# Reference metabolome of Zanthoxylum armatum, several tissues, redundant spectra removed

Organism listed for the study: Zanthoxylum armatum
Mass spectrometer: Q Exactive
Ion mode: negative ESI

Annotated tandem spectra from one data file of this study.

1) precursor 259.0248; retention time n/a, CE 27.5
strong (>30%): 259.0245 [precursor]
medium (5-30%): 171.0452 [C11H7O2- loss of C2O4]
weak (<5%): 217.0137 215.0349 [C12H7O4- loss of CO2] 199.0034 197.0242 191.0352 187.0399 [C11H7O3- loss of C2O3] 173.0244 172.0490 159.0451 153.0347 147.0452 145.0295 [C9H5O2-] 143.0502 [C10H7O-] 117.0343 115.0552 103.0554
Annotation: Ion C13H7O6-, likely [M-H]- of C13H8O6; structure open.
Chance of each structure for C13H8O6 [M-H]-: 0.11 O=C1C=C(O)C(C=Cc2cc(O)cc(=O)o2)=CC1=O; 0.08 1,3,7,9-tetrahydroxybenzo[c]chromen-6-one, O=c1oc2cc(O)cc(O)c2c2cc(O)cc(O)c12 (in silico); 0.07 Lamellicolic anhydride, Cc1cc(=O)c2c(O)oc(O)c3c(O)cc(=O)c1c32; 0.07 3,4,7,9-tetrahydroxybenzo[c]chromen-6-one, O=c1oc2c(O)c(O)ccc2c2cc(O)cc(O)c12; 0.04 O=c1oc2cc(O)cc(O)c2c2c(O)cc(O)cc12 (in silico); 0.63 not listed

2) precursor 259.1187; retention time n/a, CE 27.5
strong (>30%): 259.1180 [precursor] 199.0979 [C10H15O4- loss of C2H4O2] 111.0452 [C6H7O2-] 59.0138 [C2H3O2-]
medium (5-30%): 217.1081 [C10H17O5- loss of C2H2O] 155.1079 [C9H15O2-] 137.0972 [C9H13O-] 130.0874 128.0354 109.0660 [C7H9O-] 87.0451 [C4H7O2-] 83.0504 [C5H7O-]
weak (<5%): 241.1187 215.0820 99.0452 97.0657 93.0344 [C6H5O-] 85.0294 [C4H5O2-]
Annotation: Ion formula C12H19O6-; adduct and structure open.

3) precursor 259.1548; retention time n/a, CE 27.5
strong (>30%): 209.1182 [C12H17O3- loss of CH6O2]
medium (5-30%): 227.1291 [C12H19O4- loss of CH4O] 210.1220 83.0502 [C5H7O-]
weak (<5%): 165.1288 163.1128 [C11H15O- loss of C2H8O4] 98.0247 84.0217
Annotation: Ion C13H23O5-, likely [M-H]- of C13H24O5; structure open.

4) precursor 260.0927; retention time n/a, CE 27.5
strong (>30%): 216.1028 [C13H14NO2- loss of CO2] 201.0795 [C12H11NO2-•]
weak (<5%): 260.0930 [precursor] 233.0687 219.1237 217.1066 202.0827 175.0636 147.0451 112.0403 59.0137
Annotation: Ion C14H14NO4-, likely [M-H]- of C14H15NO4; structure open.

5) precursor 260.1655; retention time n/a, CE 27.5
strong (>30%): 260.1654 [precursor] 191.1079 [C12H15O2- loss of C4H7N] 154.0874 [C8H12NO2-] 136.0769 [C8H10NO-] 122.0613 [C7H8NO-] 85.0295 [C4H5O2-] 84.0455 [C4H6NO-]
medium (5-30%): 242.1553 [C16H20NO- loss of H2O] 173.0970 [C12H13O- loss of C4H9NO] 147.1179 [C11H15-] 145.1023 [C11H13-] 121.0536 [C7H7NO-•] 120.0453 [C7H6NO-] 110.0612 [C6H8NO-] 95.0378 [C5H5NO-•] 67.0189 [C4H3O-] 66.0349 [C4H4N-] 59.0136 [C2H3O2-]
Annotation: Ion C16H22NO2-, likely [M-H]- of C16H23NO2; structure open.

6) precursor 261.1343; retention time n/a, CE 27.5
strong (>30%): 261.1342 [precursor]
medium (5-30%): 215.1285 [C11H19O4- loss of CH2O2] 123.0817 [C8H11O-] 109.0659 [C7H9O-] 87.0451 [C4H7O2-] 73.0295 [C3H5O2-] 57.0345 [C3H5O-]
weak (<5%): 243.1240 [C12H19O5- loss of H2O] 219.1237 [C10H19O5- loss of C2H2O] 179.1073 [C11H15O2- loss of CH6O4] 127.0767 [C7H11O2-] 111.0814 [C7H11O-] 111.0450 [C6H7O2-] 95.0502 [C6H7O-] 85.0296 [C4H5O2-] 71.0501 [C4H7O-] 71.0137 [C3H3O2-] 59.0138 [C2H3O2-]
Annotation: Ion formula C12H21O6-; adduct and structure open.

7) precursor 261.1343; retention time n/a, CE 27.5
strong (>30%): 261.1341 [precursor] 201.1131 [C10H17O4- loss of C2H4O2] 187.0975 [C9H15O4- loss of C3H6O2] 73.0294 [C3H5O2-] 59.0138 [C2H3O2-]
medium (5-30%): 243.1234 [C12H19O5- loss of H2O] 199.1338 [C11H19O3- loss of CH2O3]
weak (<5%): 217.0504 215.0348 181.1236 169.0870 133.0694 125.0967 74.0247
Annotation: Ion formula C12H21O6-; adduct and structure open.

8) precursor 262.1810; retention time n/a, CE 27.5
strong (>30%): 156.1029 [C8H14NO2-] 147.1180 [C11H15-]
medium (5-30%): 262.1810 [precursor] 130.0873 [C6H12NO2-] 114.0560 [C5H8NO2-] 98.0612 [C5H8NO-] 98.0248 [C4H4NO2-] 84.0455 [C4H6NO-] 72.0454 [C3H6NO-] 57.0345 [C3H5O-]
weak (<5%): 157.1068 140.0716 138.0922 112.0769 [C6H10NO-] 107.0866 70.0297 58.0297
Annotation: Ion formula C16H24NO2-; adduct and structure open.

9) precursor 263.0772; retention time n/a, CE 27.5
strong (>30%): 59.0138 [C2H3O2-]
weak (<5%): 219.1388 204.1161 151.0767
Annotation: Ion formula C10H15O8-; adduct and structure open.

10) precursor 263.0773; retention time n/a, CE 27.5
strong (>30%): 59.0138 [C2H3O2-]
medium (5-30%): 188.0716
Annotation: Ion formula C10H15O8-; adduct and structure open.
Chance of each structure: 0.05 cellulose acetate, CC(=O)OCC1OC(O)C(OC(C)=O)C(O)C1O as [M-H]-; 0.05 Gabosine K, CC(=O)OCC1=CC(O)C(O)C(O)C1O as [M+HCOO]-; 0.04 CC(=O)OCC1OC(O)(COC(C)=O)C(O)C1O as [M-H]-; 0.04 [(2R,3S)-3-acetyloxy-5-hydroxyoxolan-2-yl]methyl acetate, CC(=O)OCC1OC(O)CC1OC(C)=O as [M+HCOO]-; 0.82 not listed

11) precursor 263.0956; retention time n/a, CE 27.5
strong (>30%): 133.0693 [C6H13OS-]
medium (5-30%): 221.0850 [C9H17O4S- loss of C2H2O] 203.0745 [C9H15O3S- loss of C2H4O2] 59.0138 [C2H3O2-]
weak (<5%): 263.0958 [precursor] 134.0729 87.0273 87.0087 [C3H3O3-] 58.9959
Annotation: Ion C11H19O5S-, likely [M-H]- of C11H20O5S; structure open. Class: Carboxylic acids and derivatives.

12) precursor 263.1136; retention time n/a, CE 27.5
strong (>30%): 59.0138 [C2H3O2-]
medium (5-30%): 221.1032 [C9H17O6- loss of C2H2O] 101.0244 [C4H5O3-] 71.0138 [C3H3O2-]
weak (<5%): 161.0463 113.0249 85.0295 [C4H5O2-]
Annotation: Ion C11H19O7-, likely [M-H]- of C11H20O7; structure open. Class: Organooxygen compounds.
Chance of each structure for C11H20O7 [M-H]-: 0.07 CC(=O)OCC1OC(OC(C)C)C(O)C(O)C1O (in silico); 0.05 CCCOC1OC(COC(C)=O)C(O)C(O)C1O (in silico); 0.88 not listed

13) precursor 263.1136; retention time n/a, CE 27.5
strong (>30%): 59.0138 [C2H3O2-]
medium (5-30%): 221.1028 [C9H17O6- loss of C2H2O] 101.0245 [C4H5O3-] 71.0139 [C3H3O2-]
weak (<5%): 161.0455 113.0245 85.0296 [C4H5O2-] 73.0295
Annotation: Ion C11H19O7-, likely [M-H]- of C11H20O7; structure open. Class: Organooxygen compounds.
Chance of each structure for C11H20O7 [M-H]-: 0.07 CC(=O)OCC1OC(OC(C)C)C(O)C(O)C1O (in silico); 0.05 CCCOC1OC(COC(C)=O)C(O)C(O)C1O (in silico); 0.88 not listed

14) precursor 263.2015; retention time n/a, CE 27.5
strong (>30%): 263.2013 [precursor]
weak (<5%): 245.1904 245.0082 229.0917 219.2101 219.0311 133.0294 121.0300 [C7H5O2-] 101.0609 [C5H9O2-] 71.0137 [C3H3O2-] 65.0033 [C4HO-] 59.0138 [C2H3O2-]
Annotation: Ion formula C17H27O2-; adduct and structure open.

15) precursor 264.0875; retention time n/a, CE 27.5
strong (>30%): 188.0716 [C11H10NO2- loss of C2H4O3]
medium (5-30%): 145.0659 [C10H9O-] 97.0169 96.0091 [C4H2NO2-]
weak (<5%): 189.0749
Annotation: Ion C13H14NO5-, likely [M-H]- of C13H15NO5; structure open.

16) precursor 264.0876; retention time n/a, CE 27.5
strong (>30%): 114.0197 [C4H4NO3-]
medium (5-30%): 232.0614 [C12H10NO4- loss of CH4O] 134.0611 [C8H8NO-] 117.0345 [C8H5O-] 91.0557 [C7H7-] 70.0298 [C3H4NO-]
weak (<5%): 188.0719 [C11H10NO2- loss of C2H4O3] 160.0765 146.0457 [C5H8NO4-] 129.0194 96.9933 [C4HO3-] 71.0139 [C3H3O2-] 59.0137
Annotation: Ion C13H14NO5-, likely [M-H]- of C13H15NO5; structure open. Class: Carboxylic acids and derivatives.
Chance of each structure for C13H15NO5 [M-H]-: 0.26 4-methoxy-4-oxo-2-[(2-phenylacetyl)amino]butanoic acid, COC(=O)CC(NC(=O)Cc1ccccc1)C(=O)O; 0.07 COC(=O)C(CC(=O)O)NC(=O)Cc1ccccc1 (in silico); 0.67 not listed

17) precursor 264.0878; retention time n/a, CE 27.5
strong (>30%): 146.0460 [C5H8NO4- (*NC(CCC(=O)O)C(=O)O)] 128.0354 [C5H6NO3-] 102.0561 [C4H8NO2-]
medium (5-30%): 264.0876 [precursor]
weak (<5%): 135.0454 91.0552
Annotation: N-Phenylacetylglutamic acid, O=C(O)CCC(NC(=O)Cc1ccccc1)C(=O)O; C13H15NO5, [M-H]-. No standard was run. Class: Carboxylic acids and derivatives.
Chance of each structure for C13H15NO5 [M-H]-: 0.93 N-Phenylacetylglutamic acid, O=C(O)CCC(NC(=O)Cc1ccccc1)C(=O)O; 0.07 not listed

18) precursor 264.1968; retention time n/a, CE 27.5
strong (>30%): 156.1030 [C8H14NO2-]
medium (5-30%): 264.1969 [precursor] 149.1337 [C11H17-] 140.0719 [C7H10NO2-] 130.0874 [C6H12NO2-] 114.0561 [C5H8NO2-] 112.0769 [C6H10NO-] 98.0612 [C5H8NO-] 98.0248 [C4H4NO2-] 84.0455 [C4H6NO-] 72.0455 [C3H6NO-] 57.0345 [C3H5O-]
weak (<5%): 157.1062 138.0921 82.0299 70.0298 59.0137 58.0298
Annotation: Ion C16H26NO2-, likely [M-H]- of C16H27NO2; structure open.
Chance of each structure for C16H27NO2 [M-H]-: 0.16 CCCC=CC=CCCC=CC(=O)NCC(C)(C)O (in silico); 0.84 not listed

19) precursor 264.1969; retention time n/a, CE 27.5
strong (>30%): 156.1030 [C8H14NO2-]
medium (5-30%): 264.1967 [precursor] 149.1333 [C11H17-] 140.0718 [C7H10NO2-] 130.0874 [C6H12NO2-] 114.0561 [C5H8NO2-] 98.0612 [C5H8NO-] 98.0249 [C4H4NO2-] 84.0456 [C4H6NO-] 72.0455 [C3H6NO-] 57.0345 [C3H5O-]
weak (<5%): 157.1066 112.0769 [C6H10NO-] 96.0457 82.0298 70.0300 59.0137 58.0299
Annotation: Ion C16H26NO2-, likely [M-H]- of C16H27NO2; structure open.
Chance of each structure for C16H27NO2 [M-H]-: 0.16 CCCC=CC=CCCC=CC(=O)NCC(C)(C)O (in silico); 0.84 not listed

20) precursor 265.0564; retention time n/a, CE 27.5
strong (>30%): 59.0138 [C2H3O2-]
medium (5-30%): 221.0664 [C8H13O7- loss of CO2] 202.9983 179.0559 [C6H11O6- loss of C3H2O3] 161.0454 [C6H9O5-] 143.0347 [C6H7O4-] 119.0348 [C4H7O4-] 115.0036 [C4H3O4-] 113.0245 [C5H5O3-] 101.0244 [C4H5O3-] 99.0452 [C5H7O2-] 89.0245 [C3H5O3-] 87.0089 [C3H3O3-] 85.0294 [C4H5O2-] 81.0345 [C5H5O-] 75.0086 [C2H3O3-] 73.0295 [C3H5O2-] 71.0138 [C3H3O2-]
Annotation: Ion C9H13O9-, likely [M-H]- of C9H14O9; structure open.
